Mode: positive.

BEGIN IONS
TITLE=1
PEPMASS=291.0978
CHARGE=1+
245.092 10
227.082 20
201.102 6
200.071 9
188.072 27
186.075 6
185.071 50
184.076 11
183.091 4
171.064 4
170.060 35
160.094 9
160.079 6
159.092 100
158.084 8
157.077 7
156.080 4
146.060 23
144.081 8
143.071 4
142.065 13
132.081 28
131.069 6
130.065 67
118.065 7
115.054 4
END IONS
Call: Ion formula C14H15N2O5+; adduct and structure open. Confidence 1.00. Eluted at 3.1 min.
Assigned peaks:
  118.065 C8H8N+
  130.065 C9H8N+
  132.081 C9H10N+
  142.065 C10H8N+
  144.081 C10H10N+
  146.060 C9H8NO+
  157.077 C10H9N2+
  159.092 C10H11N2+
  170.060 C11H8NO+
  183.091 C12H11N2+
  184.076 C12H10NO+
  185.071 C11H9N2O+
  188.072 C11H10NO2+
  200.071 C12H10NO2+
  201.102 C12H13N2O+
  227.082 C13H11N2O2+
  245.092 C13H13N2O3+

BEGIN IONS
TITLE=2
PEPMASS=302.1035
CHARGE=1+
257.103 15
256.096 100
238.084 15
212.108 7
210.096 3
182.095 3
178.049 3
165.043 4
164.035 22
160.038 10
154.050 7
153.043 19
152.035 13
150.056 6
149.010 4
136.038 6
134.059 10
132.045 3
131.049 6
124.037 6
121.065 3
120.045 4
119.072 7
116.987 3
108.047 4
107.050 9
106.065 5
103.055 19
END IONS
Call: Ion C16H16NO5+, likely [M+H]+ of C16H15NO5; structure open. Likely class: Carboxylic acids and derivatives. Confidence 0.98. Eluted at 4.0 min.
Assigned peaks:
  103.055 C8H7+
  106.065 C7H8N+
  107.050 C7H7O+
  131.049 C9H7O+
  150.056 C8H8NO2+
  152.035 C7H6NO3+
  153.043 C7H7NO3+•
  154.050 C7H8NO3+
  212.108 C14H14NO+
  238.084 C12H14O5+•
  256.096 C15H14NO3+
Candidates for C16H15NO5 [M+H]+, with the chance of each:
  O=C(O)c1ccc(O)c(NC(Cc2ccccc2)C(=O)O)c1: 0.14
  not listed: 0.86

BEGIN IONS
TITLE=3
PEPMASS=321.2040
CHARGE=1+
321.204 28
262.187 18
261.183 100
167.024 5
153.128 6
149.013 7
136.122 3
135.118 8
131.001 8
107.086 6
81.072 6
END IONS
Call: Ion C17H30NaO4+, likely [M+Na]+ of C17H30O4; structure open. Confidence 0.96. Eluted at 5.3 min.
Assigned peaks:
  107.086 C8H11+
  135.118 C10H15+
  153.128 C10H17O+
  261.183 C15H26NaO2+
  321.204 precursor

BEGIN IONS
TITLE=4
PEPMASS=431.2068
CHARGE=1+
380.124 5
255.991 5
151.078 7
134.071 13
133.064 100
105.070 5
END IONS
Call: Ion C24H31O7+, likely [M+H]+ of C24H30O7; structure open. Confidence 0.91. Eluted at 5.5 min.
Assigned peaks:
  105.070 C8H9+
  133.064 C9H9O+

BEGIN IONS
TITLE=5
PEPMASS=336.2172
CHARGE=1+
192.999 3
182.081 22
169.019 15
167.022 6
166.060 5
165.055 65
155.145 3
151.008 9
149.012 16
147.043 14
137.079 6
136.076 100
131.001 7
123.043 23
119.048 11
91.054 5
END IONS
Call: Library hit: C10:0 N-Acyl Tyrosine; C19H29NO4; [M+H]+; OC(=O)C(Cc1ccc(O)cc1)NC(=O)CCCCCCCCC. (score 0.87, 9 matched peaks). Eluted at 5.6 min.
Assigned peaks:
  91.054 C7H7+ benzyl/tropylium
  123.043 C7H7O2+
  136.076 C8H10NO+ tyrosine immonium
  147.043 C9H7O2+
  165.055 C9H9O3+ (*C(Cc1ccc(O)cc1)C(=O)O)
  182.081 C9H12NO3+ (*NC(Cc1ccc(O)cc1)C(=O)O)

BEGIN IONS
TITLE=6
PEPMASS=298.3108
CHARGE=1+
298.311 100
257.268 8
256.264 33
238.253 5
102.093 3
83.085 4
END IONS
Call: Ion C19H40NO+, likely [M+H]+ of C19H39NO; structure open. Confidence 0.90. Eluted at 8.8 min.
Assigned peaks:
  83.085 C6H11+
  238.253 C16H32N+
  256.264 C16H34NO+
  298.311 precursor

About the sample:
Sample origin: Malus domestica
Instrument: maXis
Preparation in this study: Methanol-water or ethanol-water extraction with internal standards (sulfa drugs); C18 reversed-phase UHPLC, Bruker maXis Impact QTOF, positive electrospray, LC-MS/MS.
Material: apple cider
Strain: Ribston Pippin
Tags: apple cider
Accession: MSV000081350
